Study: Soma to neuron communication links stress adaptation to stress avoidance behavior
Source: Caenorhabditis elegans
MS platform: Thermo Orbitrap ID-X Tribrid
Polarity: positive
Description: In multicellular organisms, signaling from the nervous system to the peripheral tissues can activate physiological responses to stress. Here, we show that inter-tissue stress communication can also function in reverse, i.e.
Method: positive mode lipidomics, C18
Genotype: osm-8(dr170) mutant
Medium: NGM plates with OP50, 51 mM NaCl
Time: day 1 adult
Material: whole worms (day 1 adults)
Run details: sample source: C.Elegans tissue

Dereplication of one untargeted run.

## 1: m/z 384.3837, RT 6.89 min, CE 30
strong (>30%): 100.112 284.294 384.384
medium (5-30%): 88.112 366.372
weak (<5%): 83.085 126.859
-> C24H50NO2+; most likely C24H49NO2 as [M+H]+. No structure assigned. (p = 0.88).
Peak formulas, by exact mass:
88.112 = C5H14N+
100.112 = C6H14N+
284.294 = C18H38NO+
366.372 = C24H48NO+ loss of H2O
384.384 = precursor

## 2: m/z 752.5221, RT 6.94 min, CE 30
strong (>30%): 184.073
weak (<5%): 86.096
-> [M+H]+ of PC 34:5, C42H74NO8P (rule-based lipid annotation).
Peak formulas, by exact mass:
184.073 = C5H15NO4P+

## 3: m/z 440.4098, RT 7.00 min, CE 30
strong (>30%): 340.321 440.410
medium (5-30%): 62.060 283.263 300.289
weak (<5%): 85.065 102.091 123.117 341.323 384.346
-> C27H54NO3+; most likely C27H53NO3 as [M+H]+. No structure assigned. (p = 0.97).
Peak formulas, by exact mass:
62.060 = C2H8NO+
283.263 = C18H35O2+
300.289 = C18H38NO2+
340.321 = C21H42NO2+
440.410 = precursor
Candidates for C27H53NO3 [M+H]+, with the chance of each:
20% CCCCCCCCCCCCCCCC(=O)OCCN1C(C)(C)CC(O)CC1(C)C (in silico)
80% other

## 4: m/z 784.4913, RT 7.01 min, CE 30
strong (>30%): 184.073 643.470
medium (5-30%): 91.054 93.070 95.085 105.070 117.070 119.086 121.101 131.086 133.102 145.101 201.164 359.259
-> Composition C45H71NO8P+; not identified further. (p = 0.99).
Peak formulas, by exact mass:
91.054 = C7H7+
93.070 = C7H9+
95.085 = C7H11+
105.070 = C8H9+
117.070 = C9H9+
119.086 = C9H11+
121.101 = C9H13+
131.086 = C10H11+
133.102 = C10H13+
145.101 = C11H13+
184.073 = C5H15NO4P+
201.164 = C15H21+

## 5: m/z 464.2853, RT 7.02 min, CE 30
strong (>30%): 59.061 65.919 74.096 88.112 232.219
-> Composition C22H42NO9+; not identified further. Another ion of the same compound would help confirm this. (p = 0.90).
Peak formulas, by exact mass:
74.096 = C4H12N+
88.112 = C5H14N+
232.219 = C17H28+•

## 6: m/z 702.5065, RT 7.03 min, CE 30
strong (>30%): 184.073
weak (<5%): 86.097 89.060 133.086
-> phosphatidylcholine; PC 30:2; C38H72NO8P; [M+H]+. Sum composition; the individual chains are not resolved.
Peak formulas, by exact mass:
184.073 = C5H15NO4P+

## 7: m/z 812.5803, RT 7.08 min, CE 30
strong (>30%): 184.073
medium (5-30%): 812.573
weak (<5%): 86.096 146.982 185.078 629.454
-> Ion formula probably C45H83NO9P+.
Peak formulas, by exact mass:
184.073 = C5H15NO4P+
629.454 = C35H66O7P+
812.573 = precursor

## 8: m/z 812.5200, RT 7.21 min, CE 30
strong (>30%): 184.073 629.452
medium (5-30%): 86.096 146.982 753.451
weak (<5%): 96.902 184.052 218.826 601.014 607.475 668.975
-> Composition C45H76NNaO8P+; not identified further. (p = 0.98).
Peak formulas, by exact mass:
86.096 = C5H12N+
146.982 = C2H5NaO4P+

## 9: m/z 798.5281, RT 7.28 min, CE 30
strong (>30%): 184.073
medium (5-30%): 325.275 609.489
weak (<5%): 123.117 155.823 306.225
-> Composition C43H77NO10P+; not identified further. (p = 0.91).
Peak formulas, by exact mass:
123.117 = C9H15+
184.073 = C5H15NO4P+
325.275 = C23H35N+•

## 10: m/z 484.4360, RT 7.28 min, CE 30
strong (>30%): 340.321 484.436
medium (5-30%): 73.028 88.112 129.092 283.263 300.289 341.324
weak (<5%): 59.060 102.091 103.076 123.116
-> Composition C29H58NO4+; not identified further. (p = 0.92).
Peak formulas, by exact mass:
73.028 = C3H5O2+
88.112 = C5H14N+
102.091 = C5H12NO+
123.116 = C9H15+
129.092 = C7H13O2+
283.263 = C18H35O2+
300.289 = C18H38NO2+
340.321 = C21H42NO2+
484.436 = precursor

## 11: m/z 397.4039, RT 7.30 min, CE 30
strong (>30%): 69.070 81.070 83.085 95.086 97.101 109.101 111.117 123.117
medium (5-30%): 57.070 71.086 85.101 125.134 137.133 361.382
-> Composition C26H53O2+; not identified further. Class: Fatty Acyls. (p = 1.00).
Peak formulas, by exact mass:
57.070 = C4H9+
69.070 = C5H9+
71.086 = C5H11+
81.070 = C6H9+
83.085 = C6H11+
85.101 = C6H13+
95.086 = C7H11+
97.101 = C7H13+
109.101 = C8H13+
111.117 = C8H15+
123.117 = C9H15+
137.133 = C10H17+
361.382 = C26H49+ loss of 2 H2O

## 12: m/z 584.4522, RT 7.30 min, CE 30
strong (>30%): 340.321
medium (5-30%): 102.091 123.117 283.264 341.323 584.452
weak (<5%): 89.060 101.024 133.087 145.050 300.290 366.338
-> C33H62NO7+; most likely C33H61NO7 as [M+H]+. No structure assigned. Class: Fatty Acyls. (p = 0.91).
Peak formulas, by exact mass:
102.091 = C5H12NO+
123.117 = C9H15+
340.321 = C21H42NO2+
584.452 = precursor
Candidates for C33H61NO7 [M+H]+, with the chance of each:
19% CCCCCCCCCCCCCCCC(=O)OCCN1C(C)(C)CC(OC(=O)CCC(=O)OCCO)CC1(C)C (in silico)
81% other

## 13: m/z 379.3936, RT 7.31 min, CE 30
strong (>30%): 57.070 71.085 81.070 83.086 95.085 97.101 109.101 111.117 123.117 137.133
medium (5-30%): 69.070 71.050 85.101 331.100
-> Composition C26H51O+; not identified further. (p = 0.98).
Peak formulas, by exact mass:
57.070 = C4H9+
69.070 = C5H9+
71.050 = C4H7O+
71.085 = C5H11+
81.070 = C6H9+
83.086 = C6H11+
85.101 = C6H13+
95.085 = C7H11+
97.101 = C7H13+
109.101 = C8H13+
111.117 = C8H15+
123.117 = C9H15+
137.133 = C10H17+

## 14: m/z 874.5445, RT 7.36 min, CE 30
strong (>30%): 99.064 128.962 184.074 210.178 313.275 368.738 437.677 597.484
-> The ion is best explained as C45H81NO13P+.
Peak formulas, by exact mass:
184.074 = C5H15NO4P+
313.275 = C22H35N+•
597.484 = C32H70O7P+

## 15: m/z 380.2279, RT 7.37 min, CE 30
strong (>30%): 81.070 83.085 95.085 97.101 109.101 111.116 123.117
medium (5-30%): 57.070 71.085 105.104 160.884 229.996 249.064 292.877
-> Ion formula probably C17H34NO8+. Another ion of the same compound would help confirm this. (p = 0.82).
Peak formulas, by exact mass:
57.070 = C4H9+
71.085 = C5H11+
81.070 = C6H9+
83.085 = C6H11+
95.085 = C7H11+
97.101 = C7H13+
109.101 = C8H13+
111.116 = C8H15+
123.117 = C9H15+

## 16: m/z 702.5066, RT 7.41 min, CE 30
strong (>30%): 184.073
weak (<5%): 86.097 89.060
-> phosphatidylcholine; PC 30:2; C38H72NO8P; [M+H]+.
Peak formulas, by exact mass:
184.073 = C5H15NO4P+

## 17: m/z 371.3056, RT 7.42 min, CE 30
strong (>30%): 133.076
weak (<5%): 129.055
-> C24H39N2O+; most likely C24H38N2O as [M+H]+. No structure assigned. (p = 0.91).
Peak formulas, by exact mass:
133.076 = C8H9N2+

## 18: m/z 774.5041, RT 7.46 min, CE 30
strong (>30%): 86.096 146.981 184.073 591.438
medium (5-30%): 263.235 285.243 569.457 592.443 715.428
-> C42H74NNaO8P+; most likely C42H74NO8P as [M+Na]+. No structure assigned. (p = 0.95).
Peak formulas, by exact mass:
86.096 = C5H12N+
146.981 = C2H5NaO4P+
263.235 = C16H32NaO+
715.428 = C39H65NaO8P+ loss of C3H9N

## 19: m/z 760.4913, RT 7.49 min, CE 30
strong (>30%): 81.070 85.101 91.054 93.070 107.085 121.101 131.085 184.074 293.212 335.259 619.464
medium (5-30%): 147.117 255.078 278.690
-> Composition C43H71NO8P+; not identified further. (p = 1.00).
Peak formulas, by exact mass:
81.070 = C6H9+
85.101 = C6H13+
91.054 = C7H7+
93.070 = C7H9+
107.085 = C8H11+
121.101 = C9H13+
131.085 = C10H11+
147.117 = C11H15+
184.074 = C5H15NO4P+
255.078 = C12H16O4P+
293.212 = C18H29O3+

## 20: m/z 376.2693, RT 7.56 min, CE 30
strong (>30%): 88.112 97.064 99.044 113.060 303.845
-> Composition C19H38NO6+; not identified further. (p = 0.90).
Peak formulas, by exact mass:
88.112 = C5H14N+
99.044 = C5H7O2+
113.060 = C6H9O2+

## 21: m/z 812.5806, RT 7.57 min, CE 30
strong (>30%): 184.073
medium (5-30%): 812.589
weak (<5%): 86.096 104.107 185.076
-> Ion formula probably C45H83NO9P+.
Peak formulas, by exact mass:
86.096 = C5H12N+
184.073 = C5H15NO4P+

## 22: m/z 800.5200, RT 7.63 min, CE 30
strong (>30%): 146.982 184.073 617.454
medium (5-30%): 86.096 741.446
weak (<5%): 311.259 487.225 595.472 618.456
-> Composition C44H76NNaO8P+; not identified further. Class: Glycerophospholipids. (p = 0.98).
Peak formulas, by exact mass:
86.096 = C5H12N+
146.982 = C2H5NaO4P+
741.446 = C41H67NaO8P+ loss of C3H9N

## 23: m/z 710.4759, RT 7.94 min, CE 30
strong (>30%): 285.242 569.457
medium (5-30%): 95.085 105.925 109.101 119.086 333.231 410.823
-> phosphatidylethanolamine; PE 34:5; C39H68NO8P; [M+H]+.
Peak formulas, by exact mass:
95.085 = C7H11+
109.101 = C8H13+
119.086 = C9H11+
285.242 = C17H33O3+
569.457 = C37H61O4+

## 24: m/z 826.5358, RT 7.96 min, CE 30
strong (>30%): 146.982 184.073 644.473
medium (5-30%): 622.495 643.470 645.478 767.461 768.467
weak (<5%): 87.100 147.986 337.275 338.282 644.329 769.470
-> Lipid PC 38:7 (C46H78NO8P, [M+Na]+); chains and positions are not fixed. Another ion of the same compound would help confirm this. (p = 0.93).
Peak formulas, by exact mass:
146.982 = C2H5NaO4P+
767.461 = C43H69NaO8P+ loss of C3H9N

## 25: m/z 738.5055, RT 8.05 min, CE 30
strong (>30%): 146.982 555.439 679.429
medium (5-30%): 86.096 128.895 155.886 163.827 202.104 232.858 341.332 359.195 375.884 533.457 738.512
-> Ion formula probably C39H74NNaO8P+.
Peak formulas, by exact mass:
86.096 = C5H12N+
146.982 = C2H5NaO4P+
359.195 = C16H33NaO5P+
533.457 = C34H61O4+
555.439 = C36H59O4+
679.429 = C36H65NaO8P+ loss of C3H9N

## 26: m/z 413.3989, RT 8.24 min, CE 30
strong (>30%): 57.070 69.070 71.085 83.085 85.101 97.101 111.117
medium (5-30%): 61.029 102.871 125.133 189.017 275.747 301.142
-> C26H53O3+; most likely C26H52O3 as [M+H]+. No structure assigned. (p = 0.98).
Peak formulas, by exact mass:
57.070 = C4H9+
61.029 = C2H5O2+
69.070 = C5H9+
71.085 = C5H11+
83.085 = C6H11+
85.101 = C6H13+
97.101 = C7H13+
111.117 = C8H15+
125.133 = C9H17+

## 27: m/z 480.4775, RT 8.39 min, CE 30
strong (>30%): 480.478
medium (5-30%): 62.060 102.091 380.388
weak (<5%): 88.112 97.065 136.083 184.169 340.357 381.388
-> Ion formula probably C31H62NO2+. (p = 0.75).
Peak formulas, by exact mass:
62.060 = C2H8NO+
88.112 = C5H14N+
97.065 = C6H9O+
102.091 = C5H12NO+
184.169 = C11H22NO+
340.357 = C22H46NO+
380.388 = C25H50NO+
480.478 = precursor

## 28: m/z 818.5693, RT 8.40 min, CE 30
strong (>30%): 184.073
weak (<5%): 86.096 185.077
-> Composition C47H81NO8P+; not identified further. Class: Glycerophospholipids. (p = 0.94).
Peak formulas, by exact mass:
184.073 = C5H15NO4P+

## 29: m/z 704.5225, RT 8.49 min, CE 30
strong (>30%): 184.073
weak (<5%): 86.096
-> Lipid PC 30:1 (C38H74NO8P, [M+H]+); chains and positions are not fixed. (p = 0.98).
Peak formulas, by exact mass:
184.073 = C5H15NO4P+

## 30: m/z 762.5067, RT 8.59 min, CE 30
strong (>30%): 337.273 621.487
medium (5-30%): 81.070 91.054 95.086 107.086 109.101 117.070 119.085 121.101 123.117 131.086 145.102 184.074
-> Composition C43H73NO8P+; not identified further. Class: Glycerophospholipids. (p = 1.00).
Peak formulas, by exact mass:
81.070 = C6H9+
91.054 = C7H7+
95.086 = C7H11+
107.086 = C8H11+
109.101 = C8H13+
117.070 = C9H9+
119.085 = C9H11+
121.101 = C9H13+
123.117 = C9H15+
131.086 = C10H11+
145.102 = C11H13+
184.074 = C5H15NO4P+
337.273 = C21H37O3+
621.487 = C41H65O4+
